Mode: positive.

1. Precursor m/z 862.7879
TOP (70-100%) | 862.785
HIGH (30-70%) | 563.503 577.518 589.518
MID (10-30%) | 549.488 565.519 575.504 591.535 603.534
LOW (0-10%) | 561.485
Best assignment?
Level 3: TG 51:2 | C54H100O6 | [M+NH4]+. Sum composition; the individual chains are not resolved. Elutes at 10.5 min.

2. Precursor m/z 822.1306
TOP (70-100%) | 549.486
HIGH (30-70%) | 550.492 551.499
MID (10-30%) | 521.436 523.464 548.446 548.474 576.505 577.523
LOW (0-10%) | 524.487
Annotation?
No confident match or formula. Elutes at 10.6 min.

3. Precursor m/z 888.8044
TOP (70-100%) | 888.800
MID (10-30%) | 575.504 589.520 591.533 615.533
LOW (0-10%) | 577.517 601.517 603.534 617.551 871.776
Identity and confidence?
[M+NH4]+ of TG 53:3, C56H102O6 (rule-based lipid annotation). Elutes at 10.6 min.

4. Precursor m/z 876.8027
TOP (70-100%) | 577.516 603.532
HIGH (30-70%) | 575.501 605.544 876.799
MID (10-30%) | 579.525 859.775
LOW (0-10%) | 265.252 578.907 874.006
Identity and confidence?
Level 3: TG 52:2 | C55H102O6 | [M+NH4]+. Elutes at 10.6 min.

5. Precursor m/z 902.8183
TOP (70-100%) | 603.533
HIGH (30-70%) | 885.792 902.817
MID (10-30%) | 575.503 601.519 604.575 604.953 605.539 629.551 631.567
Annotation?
Level 3: TG 54:3 | C57H104O6 | [M+NH4]+. Elutes at 10.6 min.

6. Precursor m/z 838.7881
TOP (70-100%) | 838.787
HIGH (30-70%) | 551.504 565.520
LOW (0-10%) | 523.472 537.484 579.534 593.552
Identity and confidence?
[M+NH4]+ of TG 49:0, C52H100O6 (rule-based lipid annotation). Elutes at 10.7 min.

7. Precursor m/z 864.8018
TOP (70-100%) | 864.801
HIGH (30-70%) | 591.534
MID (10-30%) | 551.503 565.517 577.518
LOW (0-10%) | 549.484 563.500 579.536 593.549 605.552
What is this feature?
[M+NH4]+ of TG 51:1, C54H102O6 (rule-based lipid annotation). Sum composition; the individual chains are not resolved. Elutes at 10.7 min.

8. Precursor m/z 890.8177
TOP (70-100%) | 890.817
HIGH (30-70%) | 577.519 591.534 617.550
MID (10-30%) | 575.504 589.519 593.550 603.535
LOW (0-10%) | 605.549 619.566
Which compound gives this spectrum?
[M+NH4]+ of TG 53:2, C56H104O6 (rule-based lipid annotation). Sum composition; the individual chains are not resolved. Elutes at 10.8 min.

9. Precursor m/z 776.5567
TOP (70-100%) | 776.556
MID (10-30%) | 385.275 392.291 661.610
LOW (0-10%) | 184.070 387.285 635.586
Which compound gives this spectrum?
Ion formula C45H79NO7P+; adduct and structure open. Class: Glycerophospholipids. Elutes at 10.8 min.

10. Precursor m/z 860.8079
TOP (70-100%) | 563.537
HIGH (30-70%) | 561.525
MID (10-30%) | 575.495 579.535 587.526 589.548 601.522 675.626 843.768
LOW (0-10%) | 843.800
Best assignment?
Ion C55H106NO5+, likely [M+NH4]+ of C55H102O5; structure open. Elutes at 10.8 min.

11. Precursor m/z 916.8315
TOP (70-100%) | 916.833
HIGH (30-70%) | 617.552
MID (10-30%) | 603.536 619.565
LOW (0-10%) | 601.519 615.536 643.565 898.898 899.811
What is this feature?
triacylglycerol; TG 55:3; C58H106O6; [M+NH4]+. Elutes at 10.8 min.

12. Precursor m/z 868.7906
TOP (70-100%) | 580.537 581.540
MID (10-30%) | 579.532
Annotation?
Unassigned. Elutes at 10.8 min.

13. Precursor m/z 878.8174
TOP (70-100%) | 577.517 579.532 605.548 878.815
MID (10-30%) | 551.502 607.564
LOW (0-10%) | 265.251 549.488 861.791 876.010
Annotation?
Level 3: TG 52:1 | C55H104O6 | [M+NH4]+. Only the total of carbons and double bonds is known. Elutes at 10.8 min.

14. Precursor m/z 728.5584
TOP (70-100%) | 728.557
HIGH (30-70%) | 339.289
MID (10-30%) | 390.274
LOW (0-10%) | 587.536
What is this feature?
Ion C41H79NO7P+, likely [M+H]+ of C41H78NO7P; structure open. Elutes at 10.9 min.

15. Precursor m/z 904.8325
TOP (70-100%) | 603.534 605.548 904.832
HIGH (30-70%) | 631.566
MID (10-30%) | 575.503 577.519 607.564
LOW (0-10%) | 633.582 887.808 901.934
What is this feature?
triacylglycerol; TG 54:2; C57H106O6; [M+NH4]+. Elutes at 10.9 min.

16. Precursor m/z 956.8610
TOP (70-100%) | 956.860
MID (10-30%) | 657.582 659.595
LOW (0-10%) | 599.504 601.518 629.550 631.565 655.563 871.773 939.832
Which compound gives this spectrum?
Lipid: TG 58:4 (C61H110O6, [M+NH4]+). Elutes at 10.9 min.

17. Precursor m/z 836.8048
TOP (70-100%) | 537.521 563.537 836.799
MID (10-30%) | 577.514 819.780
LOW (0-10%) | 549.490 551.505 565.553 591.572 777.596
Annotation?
Best ion formula, uncertain: C53H106NO5+. Elutes at 11.0 min.

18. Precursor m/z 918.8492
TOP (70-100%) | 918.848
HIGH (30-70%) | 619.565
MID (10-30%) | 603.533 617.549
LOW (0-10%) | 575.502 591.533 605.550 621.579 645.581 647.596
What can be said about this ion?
Level 3: TG 55:2 | C58H108O6 | [M+NH4]+. Only the total of carbons and double bonds is known. Elutes at 11.0 min.

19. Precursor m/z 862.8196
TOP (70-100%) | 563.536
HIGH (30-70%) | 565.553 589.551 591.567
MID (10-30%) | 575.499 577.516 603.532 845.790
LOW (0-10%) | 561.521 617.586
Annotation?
Level 3: C55H104O5 | [M+NH4]+ | TG O-52:2 or isomer. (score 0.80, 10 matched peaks). Elutes at 11.0 min.

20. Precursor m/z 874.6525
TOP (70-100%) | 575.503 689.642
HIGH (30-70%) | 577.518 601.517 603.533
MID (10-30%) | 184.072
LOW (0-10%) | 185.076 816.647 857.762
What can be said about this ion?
phosphatidylserine; PS 42:1; C48H92NO10P; [M+H]+. Elutes at 11.1 min.

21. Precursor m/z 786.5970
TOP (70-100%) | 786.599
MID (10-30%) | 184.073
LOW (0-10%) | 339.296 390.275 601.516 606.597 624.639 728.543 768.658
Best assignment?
phosphatidylcholine; PC 36:2; C44H84NO8P; [M+H]+. Elutes at 11.1 min.

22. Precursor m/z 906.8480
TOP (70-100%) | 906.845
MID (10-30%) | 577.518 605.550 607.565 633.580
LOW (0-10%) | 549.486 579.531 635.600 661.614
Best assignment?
Level 3: TG 54:1 | C57H108O6 | [M+NH4]+. Elutes at 11.1 min.

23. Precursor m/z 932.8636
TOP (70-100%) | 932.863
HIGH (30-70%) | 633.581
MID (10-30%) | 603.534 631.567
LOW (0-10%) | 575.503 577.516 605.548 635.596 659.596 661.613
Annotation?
Level 3: TG 56:2 | C59H110O6 | [M+NH4]+. Sum composition; the individual chains are not resolved. Elutes at 11.1 min.

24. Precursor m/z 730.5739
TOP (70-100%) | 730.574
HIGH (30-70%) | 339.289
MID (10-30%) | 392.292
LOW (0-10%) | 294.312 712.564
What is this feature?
Ion formula C41H81NO7P+; adduct and structure open. Elutes at 11.1 min.

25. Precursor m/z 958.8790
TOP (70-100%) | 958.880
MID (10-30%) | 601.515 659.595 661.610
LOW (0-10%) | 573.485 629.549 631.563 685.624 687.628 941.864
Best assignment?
[M+NH4]+ of TG 58:3, C61H112O6 (rule-based lipid annotation). Only the total of carbons and double bonds is known. Elutes at 11.1 min.

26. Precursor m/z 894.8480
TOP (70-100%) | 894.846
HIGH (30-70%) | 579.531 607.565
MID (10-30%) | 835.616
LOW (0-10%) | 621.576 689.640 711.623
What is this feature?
Level 3: TG 53:0 | C56H108O6 | [M+NH4]+. Sum composition; the individual chains are not resolved. Elutes at 11.2 min.

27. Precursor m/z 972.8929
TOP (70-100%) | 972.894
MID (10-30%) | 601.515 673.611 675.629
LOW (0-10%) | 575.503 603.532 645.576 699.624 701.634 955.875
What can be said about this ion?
Lipid: TG 59:3 (C62H114O6, [M+NH4]+). Sum composition; the individual chains are not resolved. Elutes at 11.2 min.

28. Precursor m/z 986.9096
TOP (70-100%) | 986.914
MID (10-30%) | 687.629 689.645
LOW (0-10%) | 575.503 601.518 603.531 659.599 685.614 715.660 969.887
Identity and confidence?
triacylglycerol; TG 60:3; C63H116O6; [M+NH4]+. Only the total of carbons and double bonds is known. Elutes at 11.3 min.

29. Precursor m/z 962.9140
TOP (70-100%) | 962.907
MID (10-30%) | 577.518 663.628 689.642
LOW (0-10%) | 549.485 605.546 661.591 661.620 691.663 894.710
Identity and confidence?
triacylglycerol; TG 58:1; C61H116O6; [M+NH4]+. Sum composition; the individual chains are not resolved. Elutes at 11.6 min.

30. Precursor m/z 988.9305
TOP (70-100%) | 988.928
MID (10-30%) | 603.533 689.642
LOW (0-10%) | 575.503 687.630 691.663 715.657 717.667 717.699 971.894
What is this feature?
Level 3: TG 60:2 | C63H118O6 | [M+NH4]+. Elutes at 11.6 min.

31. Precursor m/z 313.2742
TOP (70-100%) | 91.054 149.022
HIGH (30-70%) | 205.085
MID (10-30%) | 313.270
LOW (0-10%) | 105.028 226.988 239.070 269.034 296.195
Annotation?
Not annotated. Elutes at 12.1 min.

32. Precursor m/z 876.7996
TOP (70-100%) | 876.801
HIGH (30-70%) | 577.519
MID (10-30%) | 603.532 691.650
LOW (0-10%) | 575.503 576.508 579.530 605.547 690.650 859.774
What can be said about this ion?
triacylglycerol; TG 52:2; C55H102O6; [M+NH4]+. Only the total of carbons and double bonds is known. Elutes at 12.3 min.

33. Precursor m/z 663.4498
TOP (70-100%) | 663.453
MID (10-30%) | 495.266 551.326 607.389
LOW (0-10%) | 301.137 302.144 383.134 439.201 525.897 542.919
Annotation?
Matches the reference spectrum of Tris(2,4-di-tert-butylphenyl)phosphate. Formula C42H63O4P, ion [M+H]+, structure CC(C)(C)c1ccc(OP(=O)(Oc2ccc(C(C)(C)C)cc2C(C)(C)C)Oc2ccc(C(C)(C)C)cc2C(C)(C)C)c(C(C)(C)C)c1. No standard was run, so an isomer is possible. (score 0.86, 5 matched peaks). Elutes at 12.4 min.

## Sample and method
Source: Mus musculus
Study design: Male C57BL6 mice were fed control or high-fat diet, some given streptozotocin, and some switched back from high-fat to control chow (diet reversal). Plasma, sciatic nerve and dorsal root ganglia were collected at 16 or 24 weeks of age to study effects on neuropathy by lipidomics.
Time: 24 weeks of age
Treatment: control diet
Material: sciatic nerve
Strain: C57BL/6
Study: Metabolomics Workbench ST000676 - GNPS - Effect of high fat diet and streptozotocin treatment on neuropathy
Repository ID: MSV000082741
